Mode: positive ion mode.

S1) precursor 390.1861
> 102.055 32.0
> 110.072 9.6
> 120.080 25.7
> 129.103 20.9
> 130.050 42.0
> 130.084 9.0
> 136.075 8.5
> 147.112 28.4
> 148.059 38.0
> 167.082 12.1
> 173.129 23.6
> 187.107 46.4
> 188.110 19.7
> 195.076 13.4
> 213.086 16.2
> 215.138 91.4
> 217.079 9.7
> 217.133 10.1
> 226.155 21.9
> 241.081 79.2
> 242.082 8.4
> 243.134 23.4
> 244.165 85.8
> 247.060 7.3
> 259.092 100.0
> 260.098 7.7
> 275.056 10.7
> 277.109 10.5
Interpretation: C16H28N3O8+; most likely C16H27N3O8 as [M+H]+. No structure assigned. Likely class: Polypeptides. Confidence 0.99. Retention time: 2.2 min.
Ranked candidates for C16H27N3O8 [M+H]+: Leu-Glu-Glu, CC(C)CC(N)C(=O)NC(CCC(=O)O)C(=O)NC(CCC(=O)O)C(=O)O, p=14%; Ile-Glu-Glu, CCC(C)C(N)C(=O)NC(CCC(=O)O)C(=O)NC(CCC(=O)O)C(=O)O, p=10%; none of these, p=76%
Peak assignments: 102.055 C4H8NO2+; 120.080 C8H10N+; 130.050 C5H8NO3+; 136.075 C8H10NO+; 147.112 C6H15N2O2+; 148.059 C5H10NO4+; 173.129 C8H17N2O2+; 187.107 C8H15N2O3+; 195.076 C9H11N2O3+ (C7H17NO5 lost); 213.086 C9H13N2O4+ (C7H15NO4 lost); 215.138 C10H19N2O3+ (C6H9NO5 lost); 217.133 C13H17N2O+ (C3H11NO7 lost); 226.155 C11H20N3O2+ (C5H8O6 lost); 241.081 C10H13N2O5+ (C6H15NO3 lost); 243.134 C11H19N2O4+ (C5H9NO4 lost); 244.165 C11H22N3O3+ (C5H6O5 lost); 247.060 C13H11O5+ (C3H17N3O3 lost); 259.092 C10H15N2O6+ (C6H13NO2 lost)

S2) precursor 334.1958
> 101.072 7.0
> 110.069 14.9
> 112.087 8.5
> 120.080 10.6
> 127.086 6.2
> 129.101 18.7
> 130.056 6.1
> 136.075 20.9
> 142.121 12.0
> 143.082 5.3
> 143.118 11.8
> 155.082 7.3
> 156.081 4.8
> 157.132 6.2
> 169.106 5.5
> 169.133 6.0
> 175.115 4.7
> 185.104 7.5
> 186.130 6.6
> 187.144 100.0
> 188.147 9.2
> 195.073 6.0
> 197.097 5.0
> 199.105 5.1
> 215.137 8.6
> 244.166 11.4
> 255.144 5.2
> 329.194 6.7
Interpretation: C14H28N3O6+; most likely C14H27N3O6 as [M+H]+. No structure assigned. Confidence 0.90. Retention time: 2.2 min.
Peak assignments: 120.080 C8H10N+; 127.086 C6H11N2O+; 129.101 C6H13N2O+; 136.075 C8H10NO+ (C6H18N2O5 lost); 142.121 C8H16NO+ (C6H12N2O5 lost); 143.082 C6H11N2O2+ (C8H17NO4 lost); 143.118 C7H15N2O+ (C7H13NO5 lost); 156.081 C11H10N+ (C3H18N2O6 lost); 169.133 C9H17N2O+ (C5H11NO5 lost); 187.144 C9H19N2O2+ (C5H9NO4 lost)

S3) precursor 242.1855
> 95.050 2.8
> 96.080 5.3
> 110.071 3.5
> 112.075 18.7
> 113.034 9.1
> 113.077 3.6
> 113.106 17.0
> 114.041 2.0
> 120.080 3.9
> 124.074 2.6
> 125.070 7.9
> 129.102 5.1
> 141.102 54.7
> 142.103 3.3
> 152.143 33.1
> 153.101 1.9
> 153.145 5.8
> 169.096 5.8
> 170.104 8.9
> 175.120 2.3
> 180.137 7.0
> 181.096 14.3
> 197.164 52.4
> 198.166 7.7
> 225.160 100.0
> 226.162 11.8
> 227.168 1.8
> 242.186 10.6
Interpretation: C12H24N3O2+; most likely C12H23N3O2 as [M+H]+. No structure assigned. Confidence 0.85. Retention time: 2.4 min.
Ranked candidates for C12H23N3O2 [M+H]+: 3-(4-aminobutyl)-6-(2-methylpropyl)piperazine-2,5-dione, CC(C)CC1NC(=O)C(CCCCN)NC1=O, p=25%; 3-(4-aminobutyl)-6-[(2S)-butan-2-yl]piperazine-2,5-dione, CCC(C)C1NC(=O)C(CCCCN)NC1=O (in silico), p=6%; none of these, p=69%
Peak assignments: 96.080 C6H10N+ (C6H14N2O2 lost); 112.075 C6H10NO+ (C6H14N2O lost); 113.034 C4H5N2O2+ (C8H19N lost); 113.106 C6H13N2+ (C6H11NO2 lost); 125.070 C6H9N2O+ (C6H15NO lost); 129.102 C6H13N2O+ (C6H11NO lost); 141.102 C7H13N2O+ (C5H11NO lost); 152.143 C10H18N+ (C2H6N2O2 lost); 169.096 C8H13N2O2+ (C4H11N lost); 197.164 C11H21N2O+ (CH3NO lost); 225.160 C12H21N2O2+ (NH3 lost); 242.186 precursor

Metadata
Organism: Staphylococcus aureus
Mass spectrometer: maXis
Preparation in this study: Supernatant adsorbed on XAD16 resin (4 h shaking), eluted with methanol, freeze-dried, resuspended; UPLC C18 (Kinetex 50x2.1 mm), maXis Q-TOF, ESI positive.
Treatment: monoculture
Method: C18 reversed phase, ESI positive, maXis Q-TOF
Material: culture supernatant XAD16 extract
Strain: JE2
Medium: BHI liquid medium
Setting: anaerobic culture
Study: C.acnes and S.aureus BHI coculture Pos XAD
